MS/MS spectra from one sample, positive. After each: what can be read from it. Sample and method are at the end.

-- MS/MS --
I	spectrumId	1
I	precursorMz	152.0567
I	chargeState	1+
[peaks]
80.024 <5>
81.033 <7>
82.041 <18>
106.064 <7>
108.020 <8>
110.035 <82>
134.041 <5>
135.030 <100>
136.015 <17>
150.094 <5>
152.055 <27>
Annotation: Ion formula C5H6N5O+; adduct and structure open. Likely class: Imidazopyrimidines. Estimated probability 1.00. RT 0.4 min.
Peak assignments: 80.024: C3H2N3+ (loss of C2H4N2O); 82.041: C3H4N3+ (loss of C2H2N2O); 108.020: C4H2N3O+ (loss of CH4N2); 110.035: C4H4N3O+ (loss of CH2N2); 135.030: C5H3N4O+ (loss of NH3); 152.055: C5H6N5O+ precursor

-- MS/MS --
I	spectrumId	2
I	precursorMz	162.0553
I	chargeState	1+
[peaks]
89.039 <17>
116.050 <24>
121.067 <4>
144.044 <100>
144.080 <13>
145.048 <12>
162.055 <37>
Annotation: Ion C9H8NO2+, likely [M+H]+ of C9H7NO2; structure open. Estimated probability 1.00. RT 1.4 min.
Peak assignments: 89.039: C7H5+ (loss of C2H3NO2); 116.050: C8H6N+ (loss of CH2O2); 144.044: C9H6NO+ (loss of H2O); 162.055: C9H8NO2+ precursor
Structure candidates for C9H7NO2 [M+H]+, most likely first: 2,4-Quinolinediol, Oc1cc(O)c2ccccc2n1: 19%; 2,8-Quinolinediol, O=c1ccc2cccc(O)c2[nH]1: 6%; quinoline-2,6-diol, Oc1ccc2nc(O)ccc2c1: 4%; 7-hydroxy-1H-quinolin-2-one, O=c1ccc2ccc(O)cc2[nH]1: 4%; something else: 67%

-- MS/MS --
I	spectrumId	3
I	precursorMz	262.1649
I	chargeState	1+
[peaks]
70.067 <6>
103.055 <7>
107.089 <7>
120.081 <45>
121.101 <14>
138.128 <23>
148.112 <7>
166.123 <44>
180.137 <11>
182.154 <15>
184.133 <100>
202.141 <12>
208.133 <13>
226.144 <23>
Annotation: Ion C12H24NO5+, likely [M+H]+ of C12H23NO5; structure open. Estimated probability 0.96. RT 2.6 min.
Peak assignments: 103.055: C8H7+; 120.081: C8H10N+; 121.101: C9H13+; 138.128: C9H16N+; 148.112: C10H14N+; 166.123: C10H16NO+ (loss of C2H8O4); 182.154: C11H20NO+ (loss of CH4O4); 184.133: C10H18NO2+ (loss of C2H6O3); 208.133: C12H18NO2+ (loss of 3 H2O); 226.144: C12H20NO3+ (loss of 2 H2O)

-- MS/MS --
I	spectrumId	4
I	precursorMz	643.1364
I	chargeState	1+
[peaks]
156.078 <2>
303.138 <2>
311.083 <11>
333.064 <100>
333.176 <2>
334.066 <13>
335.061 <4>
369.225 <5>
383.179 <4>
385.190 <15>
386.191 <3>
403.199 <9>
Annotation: Ion formula C24H28N8NaO8S2+; adduct and structure open. Estimated probability 1.00. RT 3.9 min.

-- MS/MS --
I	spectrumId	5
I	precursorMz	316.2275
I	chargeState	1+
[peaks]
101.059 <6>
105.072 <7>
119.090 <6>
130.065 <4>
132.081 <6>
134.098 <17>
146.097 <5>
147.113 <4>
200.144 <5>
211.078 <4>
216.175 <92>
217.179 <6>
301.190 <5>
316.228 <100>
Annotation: Ion formula C20H30NO2+; adduct and structure open. Estimated probability 0.99. RT 4.1 min.
Peak assignments: 130.065: C9H8N+; 132.081: C9H10N+; 146.097: C10H12N+; 200.144: C14H18N+; 216.175: C15H22N+; 316.228: C20H30NO2+ precursor

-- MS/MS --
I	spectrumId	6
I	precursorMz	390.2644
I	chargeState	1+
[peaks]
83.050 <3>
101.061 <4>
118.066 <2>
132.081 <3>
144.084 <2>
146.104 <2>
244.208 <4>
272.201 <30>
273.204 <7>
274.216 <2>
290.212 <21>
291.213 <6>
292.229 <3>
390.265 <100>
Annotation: Ion C23H36NO4+, likely [M+H]+ of C23H35NO4; structure open. Estimated probability 0.78. RT 4.5 min.
Peak assignments: 83.050: C5H7O+; 101.061: C5H9O2+; 118.066: C8H8N+; 132.081: C9H10N+; 244.208: C17H26N+; 272.201: C18H26NO+; 274.216: C18H28NO+; 290.212: C18H28NO2+; 292.229: C18H30NO2+ (loss of C5H6O2); 390.265: C23H36NO4+ precursor

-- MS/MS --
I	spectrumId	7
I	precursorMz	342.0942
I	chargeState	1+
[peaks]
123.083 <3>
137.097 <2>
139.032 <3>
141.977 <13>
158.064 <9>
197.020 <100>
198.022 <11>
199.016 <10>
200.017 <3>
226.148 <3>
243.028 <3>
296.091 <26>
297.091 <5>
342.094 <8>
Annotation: Ion C14H20N3O3S2+, likely [M+H]+ of C14H19N3O3S2; structure open. Likely class: Carboxylic acids and derivatives. Estimated probability 0.94. RT 4.6 min.
Peak assignments: 158.064: C7H12NOS+; 197.020: C8H9N2S2+; 296.091: C13H18N3OS2+ (loss of CH2O2); 342.094: C14H20N3O3S2+ precursor
Structure candidates for C14H19N3O3S2 [M+H]+, most likely first: CCc1nc(C2=NC(C(=O)NC(C(=O)O)C(C)C)CS2)cs1 (in silico): 11%; something else: 89%

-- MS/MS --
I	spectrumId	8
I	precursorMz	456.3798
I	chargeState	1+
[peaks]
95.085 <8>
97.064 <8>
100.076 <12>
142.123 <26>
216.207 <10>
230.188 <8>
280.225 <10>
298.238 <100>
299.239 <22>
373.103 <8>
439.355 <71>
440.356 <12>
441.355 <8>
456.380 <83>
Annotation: Ion C25H50N3O4+, likely [M+H]+ of C25H49N3O4; structure open. Estimated probability 0.81. RT 4.7 min.
Peak assignments: 95.085: C7H11+; 100.076: C5H10NO+; 142.123: C8H16NO+; 216.207: C11H26N3O+; 298.238: C17H32NO3+; 439.355: C25H47N2O4+ (loss of NH3); 456.380: C25H50N3O4+ precursor

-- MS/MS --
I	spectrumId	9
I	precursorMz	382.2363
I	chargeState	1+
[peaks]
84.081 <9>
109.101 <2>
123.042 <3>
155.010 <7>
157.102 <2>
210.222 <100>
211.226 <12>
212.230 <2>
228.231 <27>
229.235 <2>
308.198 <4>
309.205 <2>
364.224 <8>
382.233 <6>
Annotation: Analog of LPE O-16:1; mass difference -56.0626, -C4H8. Formula C17H36NO6P, [M+H]+. Reads as C4H8 fewer (shorter chain). The formula is firmer than the structure. RT 5.5 min.
Peak assignments: 84.081: C5H10N+; 155.010: C3H8O5P+; 210.222: C14H28N+; 228.231: C14H30NO+; 308.198: C14H31NO4P+ (loss of C3H6O2); 364.224: C17H35NO5P+ (loss of H2O); 382.233: C17H37NO6P+ precursor

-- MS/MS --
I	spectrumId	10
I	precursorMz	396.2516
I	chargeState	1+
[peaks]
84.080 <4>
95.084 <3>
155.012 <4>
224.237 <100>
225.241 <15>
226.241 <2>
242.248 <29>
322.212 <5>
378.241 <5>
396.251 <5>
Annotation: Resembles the [M+H]+ spectrum of LPE O-16:1 (m/z 438.2979); the precursor differs by -C3H6. So [M+H]+ of C18H38NO6P. Suggests C3H6 fewer (shorter chain). The scaffold is a hypothesis. RT 5.7 min.
Peak assignments: 84.080: C5H10N+; 155.012: C3H8O5P+; 224.237: C15H30N+; 242.248: C15H32NO+; 378.241: C18H37NO5P+ (loss of H2O); 396.251: C18H39NO6P+ precursor

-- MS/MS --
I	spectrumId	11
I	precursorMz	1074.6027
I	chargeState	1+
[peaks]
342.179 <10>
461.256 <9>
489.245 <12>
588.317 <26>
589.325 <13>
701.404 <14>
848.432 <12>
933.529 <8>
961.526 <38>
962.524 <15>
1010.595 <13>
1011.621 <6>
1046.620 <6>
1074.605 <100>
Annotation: Ion C56H84N9O10S+, likely [M+H]+ of C56H83N9O10S; structure open. Likely class: Carboxylic acids and derivatives. Estimated probability 0.95. RT 6.0 min.
Peak assignments: 1011.621: C55H81N9O9+•; 1074.605: C56H84N9O10S+ precursor
Structure candidates for C56H83N9O10S [M+H]+, most likely first: CCC(C)C1N=C(O)C(CC(C)C)N=C(O)C(CC[S+](C)[O-])N=C(O)C(C(C)CC)N=C(O)C(C(C)C)N=C(O)C(Cc2ccccc2)N=C(O)C(Cc2ccccc2)N=C(O)C2CCCN2C(=O)C2CCCN2C1=O: 49%; Cyclolinopeptide C, CCC(C)C1NC(=O)C(CC[S+](C)[O-])NC(=O)C(C(C)CC)NC(=O)C(C(C)C)NC(=O)C(Cc2ccccc2)NC(=O)C(Cc2ccccc2)NC(=O)C2CCCN2C(=O)C2CCCN2C(=O)C(C(C)CC)NC1=O: 18%; something else: 33%

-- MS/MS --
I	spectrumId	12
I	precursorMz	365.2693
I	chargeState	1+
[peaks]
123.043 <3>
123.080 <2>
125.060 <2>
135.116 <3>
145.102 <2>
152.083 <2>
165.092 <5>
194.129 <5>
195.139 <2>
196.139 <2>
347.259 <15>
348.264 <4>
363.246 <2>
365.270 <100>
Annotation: Ion formula C22H37O4+; adduct and structure open. Estimated probability 0.99. RT 6.6 min.
Peak assignments: 123.080: C8H11O+; 125.060: C7H9O2+; 135.116: C10H15+; 152.083: C9H12O2+•; 165.092: C10H13O2+; 194.129: C12H18O2+•; 195.139: C12H19O2+; 347.259: C22H35O3+ (loss of H2O); 365.270: C22H37O4+ precursor

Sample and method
Source: Ceratotherium simum simum
MS platform: maXis
Preparation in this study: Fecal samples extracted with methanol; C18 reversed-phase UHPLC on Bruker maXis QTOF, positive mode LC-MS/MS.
Extract: methanol
Material: feces
Method: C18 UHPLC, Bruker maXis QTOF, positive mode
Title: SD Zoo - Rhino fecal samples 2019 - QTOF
